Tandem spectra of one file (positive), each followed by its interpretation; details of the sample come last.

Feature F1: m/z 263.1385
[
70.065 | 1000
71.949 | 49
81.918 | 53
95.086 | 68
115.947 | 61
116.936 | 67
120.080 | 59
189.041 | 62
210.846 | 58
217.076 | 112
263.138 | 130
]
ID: Likely formula C14H18N2O3 ([M+H]+, ion C14H19N2O3+). Likely class: Carboxylic acids and derivatives. Eluted at 3.9 min.
Candidates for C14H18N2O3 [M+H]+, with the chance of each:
Prolylyphenylalanine, O=C(O)C(Cc1ccccc1)NC(=O)C1CCCN1: 43%
something else: 57%

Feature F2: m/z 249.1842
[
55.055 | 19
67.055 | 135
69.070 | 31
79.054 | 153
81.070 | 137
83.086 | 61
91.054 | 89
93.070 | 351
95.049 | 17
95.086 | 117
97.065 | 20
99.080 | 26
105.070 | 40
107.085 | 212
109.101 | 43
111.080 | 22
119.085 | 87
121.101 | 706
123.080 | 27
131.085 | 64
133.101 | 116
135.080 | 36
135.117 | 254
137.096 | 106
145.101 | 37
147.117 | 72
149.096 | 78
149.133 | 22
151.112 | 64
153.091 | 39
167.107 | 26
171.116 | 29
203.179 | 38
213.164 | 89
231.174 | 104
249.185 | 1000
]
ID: Ion formula C16H25O2+; adduct and structure open. Eluted at 3.9 min.

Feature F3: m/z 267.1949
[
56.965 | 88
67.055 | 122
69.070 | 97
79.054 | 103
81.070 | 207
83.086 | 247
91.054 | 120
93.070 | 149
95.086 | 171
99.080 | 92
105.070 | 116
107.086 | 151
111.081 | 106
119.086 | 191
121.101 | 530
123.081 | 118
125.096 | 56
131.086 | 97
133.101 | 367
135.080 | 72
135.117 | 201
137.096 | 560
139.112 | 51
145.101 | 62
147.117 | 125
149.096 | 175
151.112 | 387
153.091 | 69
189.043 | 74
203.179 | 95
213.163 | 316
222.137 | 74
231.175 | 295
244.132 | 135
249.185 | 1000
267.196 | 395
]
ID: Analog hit: FA 18:2;O3 | [M+H-2H2O]+ | delta -26.0157 | -C2H2. Ion formula C16H27O3+. The formula is firmer than the structure. Eluted at 3.9 min.

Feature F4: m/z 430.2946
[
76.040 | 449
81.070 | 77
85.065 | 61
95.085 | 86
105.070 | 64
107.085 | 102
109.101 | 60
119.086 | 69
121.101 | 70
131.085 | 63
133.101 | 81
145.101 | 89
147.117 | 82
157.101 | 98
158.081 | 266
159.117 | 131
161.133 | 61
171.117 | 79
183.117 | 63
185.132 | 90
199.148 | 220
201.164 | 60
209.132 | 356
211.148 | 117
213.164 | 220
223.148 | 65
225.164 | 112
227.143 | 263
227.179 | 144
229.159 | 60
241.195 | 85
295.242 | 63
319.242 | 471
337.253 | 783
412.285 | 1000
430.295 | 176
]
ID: Putatively glycocholic acid (C26H43NO6, [M+H-2H2O]+): C12CC(O)CCC1(C)C1CC(O)C3(C)C(C(C)CCC(=O)NCC(=O)O)CCC3C1C(O)C2. Class: Lipids and lipid-like molecules / Steroids and steroid derivatives. Eluted at 3.9 min.

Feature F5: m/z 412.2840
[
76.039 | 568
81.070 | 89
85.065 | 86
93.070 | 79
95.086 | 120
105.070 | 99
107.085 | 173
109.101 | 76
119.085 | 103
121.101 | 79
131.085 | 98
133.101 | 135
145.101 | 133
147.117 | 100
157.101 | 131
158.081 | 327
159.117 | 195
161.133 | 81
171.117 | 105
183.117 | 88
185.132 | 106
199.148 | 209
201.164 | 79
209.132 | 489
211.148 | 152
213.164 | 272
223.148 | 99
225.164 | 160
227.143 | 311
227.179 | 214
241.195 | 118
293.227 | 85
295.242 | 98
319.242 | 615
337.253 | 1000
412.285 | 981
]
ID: Ion formula C26H38NO3+; adduct and structure open. Likely class: Steroids and steroid derivatives. May be an in-source fragment. Eluted at 3.9 min.

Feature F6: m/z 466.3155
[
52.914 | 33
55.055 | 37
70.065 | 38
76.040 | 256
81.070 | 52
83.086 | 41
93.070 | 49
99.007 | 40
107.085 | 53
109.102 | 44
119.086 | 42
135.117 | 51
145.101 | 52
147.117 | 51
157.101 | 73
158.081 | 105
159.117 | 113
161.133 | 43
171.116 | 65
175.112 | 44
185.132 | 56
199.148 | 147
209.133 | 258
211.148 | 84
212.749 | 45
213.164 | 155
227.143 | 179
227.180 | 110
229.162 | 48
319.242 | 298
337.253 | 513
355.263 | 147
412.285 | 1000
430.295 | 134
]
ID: Neutral formula C26H43NO6 ([M+H]+); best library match glycocholic acid, SMILES CC(CCC(=O)NCC(=O)O)C1CCC2C3C(O)CC4CC(O)CCC4(C)C3CC(O)C12C. Compound class: Steroids and steroid derivatives. Eluted at 3.9 min.

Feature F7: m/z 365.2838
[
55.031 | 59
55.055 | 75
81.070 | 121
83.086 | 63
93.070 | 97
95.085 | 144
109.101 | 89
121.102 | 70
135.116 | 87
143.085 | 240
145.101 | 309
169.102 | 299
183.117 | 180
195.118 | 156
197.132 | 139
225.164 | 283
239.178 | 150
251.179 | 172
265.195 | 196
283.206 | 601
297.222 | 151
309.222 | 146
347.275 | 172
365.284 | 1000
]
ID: Ion formula C26H37O+; adduct and structure open. Eluted at 3.9 min.

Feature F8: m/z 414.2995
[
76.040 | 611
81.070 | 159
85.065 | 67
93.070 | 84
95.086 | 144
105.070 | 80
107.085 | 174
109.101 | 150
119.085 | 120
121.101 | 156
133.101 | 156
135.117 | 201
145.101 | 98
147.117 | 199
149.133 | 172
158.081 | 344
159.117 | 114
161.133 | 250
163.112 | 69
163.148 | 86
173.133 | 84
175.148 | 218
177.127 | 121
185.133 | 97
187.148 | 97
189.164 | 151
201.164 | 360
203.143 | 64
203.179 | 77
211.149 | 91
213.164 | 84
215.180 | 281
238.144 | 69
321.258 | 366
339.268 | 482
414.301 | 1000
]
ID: C26H43NO5, seen as [M+H-2H2O]+. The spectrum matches Glycoursodeoxycholic acid, CC(CCC(=O)NCC(=O)O)C1CCC2C3C(O)CC4CC(O)CCC4(C)C3CCC12C (MSI level 2). Eluted at 3.9 min.

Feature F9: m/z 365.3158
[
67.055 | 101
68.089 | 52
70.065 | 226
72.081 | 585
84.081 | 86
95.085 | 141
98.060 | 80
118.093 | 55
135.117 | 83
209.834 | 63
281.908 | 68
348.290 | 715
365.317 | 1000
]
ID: Ion formula C22H41N2O2+; adduct and structure open. Eluted at 4.0 min.

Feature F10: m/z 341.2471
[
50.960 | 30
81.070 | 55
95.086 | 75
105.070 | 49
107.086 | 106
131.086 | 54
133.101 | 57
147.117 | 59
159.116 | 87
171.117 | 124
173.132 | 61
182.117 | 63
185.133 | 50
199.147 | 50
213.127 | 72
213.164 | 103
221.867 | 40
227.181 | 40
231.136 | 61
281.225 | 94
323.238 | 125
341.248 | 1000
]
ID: Ion formula C23H33O2+; adduct and structure open. Eluted at 4.0 min.

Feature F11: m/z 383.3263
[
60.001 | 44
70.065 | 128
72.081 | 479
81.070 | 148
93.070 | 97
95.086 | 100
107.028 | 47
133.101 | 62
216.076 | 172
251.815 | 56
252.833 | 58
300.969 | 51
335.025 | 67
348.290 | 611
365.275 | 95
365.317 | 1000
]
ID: Likely formula C22H42N2O3 ([M+H]+, ion C22H43N2O3+). Eluted at 4.0 min.

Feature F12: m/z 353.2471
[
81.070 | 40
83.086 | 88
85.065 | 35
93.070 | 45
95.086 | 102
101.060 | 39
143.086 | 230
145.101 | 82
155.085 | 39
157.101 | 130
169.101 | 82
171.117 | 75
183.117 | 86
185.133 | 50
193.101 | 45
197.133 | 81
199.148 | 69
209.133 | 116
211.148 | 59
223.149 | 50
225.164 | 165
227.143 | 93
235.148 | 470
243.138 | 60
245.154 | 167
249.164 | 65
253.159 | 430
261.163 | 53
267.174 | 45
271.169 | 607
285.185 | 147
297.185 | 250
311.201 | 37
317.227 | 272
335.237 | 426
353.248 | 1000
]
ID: Ion formula C24H33O2+; adduct and structure open. Likely class: Steroids and steroid derivatives. Eluted at 4.0 min.

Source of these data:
Organism or sample type: Homo sapiens
Mass spectrometer: Q Exactive
Time: day 0 of diet
Treatment: Rox diet
Material: feces
Clinical group: rheumatoid arthritis
Dataset: Pilot Data - Human Rheumatoid arthritis
Keywords: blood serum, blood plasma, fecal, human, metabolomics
